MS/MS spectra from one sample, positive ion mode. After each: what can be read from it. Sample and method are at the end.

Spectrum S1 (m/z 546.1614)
84.0440	8
102.0546	5
130.0495	14
148.0601	42
243.0656	2
261.0756	100 "C14H13O5+"
Assignment: Level 4: C26H28NO12+. tR 5.0 min.

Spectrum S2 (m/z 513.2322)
74.0597	2
128.0316	3 "C3H7NNaO3+"
182.0790	2
188.0679	2 "C9H11NNaO2+"
211.0841	4 "C11H12N2NaO+"
225.0845	5 "C8H14N2NaO4+"
267.1463	2
283.1423	20 "C15H20N2NaO2+"
311.1368	9 "C16H20N2NaO3+"
328.1635	2
329.1474	22 "C16H22N2NaO4+ loss of C8H12N2O3"
352.1638	2
354.1784	4 "C18H25N3NaO3+ loss of C6H9NO4"
368.1582	3 "C18H23N3NaO4+ loss of C6H11NO3"
370.1737	28 "C18H25N3NaO4+ loss of C6H9NO3"
380.1590	3
386.1688	10 "C18H25N3NaO5+ loss of C6H9NO2"
398.1694	15 "C19H25N3NaO5+ loss of C5H9NO2"
416.1797	59 "C19H27N3NaO6+ loss of C5H7NO"
483.2222	10 "C23H32N4NaO6+ loss of CH2O"
495.2224	5 "C24H32N4NaO6+ loss of H2O"
513.2325	100 "C24H34N4NaO7+ (precursor)"
Assignment: Likely formula C24H34N4O7 ([M+Na]+, ion C24H34N4NaO7+). Class: Polypeptides. (p = 0.98). tR 4.9 min.

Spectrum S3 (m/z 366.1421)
70.0648	6 "C4H8N+"
74.0597	11 "C3H8NO+"
86.0595	3
118.0861	5 "C5H12NO2+"
138.0523	41 "C5H9NNaO2+"
140.0317	3
159.0914	4
230.2637	3
251.0795	8 "C13H12N2NaO2+ loss of C5H9NO2"
253.1152	6
269.0566	3
269.0897	100 "C13H14N2NaO3+ loss of C5H7NO"
366.1423	26 "C18H21N3NaO4+ (precursor)"
Assignment: Likely formula C18H21N3O4 ([M+Na]+, ion C18H21N3NaO4+). Class: Carboxylic acids and derivatives. This ion alone may not settle the call. (p = 0.92). tR 5.0 min.

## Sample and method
Source: Amycolatopsis japonicum
Instrument: Orbitrap ID-X
Preparation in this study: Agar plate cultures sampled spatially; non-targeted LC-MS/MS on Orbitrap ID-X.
Genotype: EDDS gene deletion mutant
Setting: agar plate
Project: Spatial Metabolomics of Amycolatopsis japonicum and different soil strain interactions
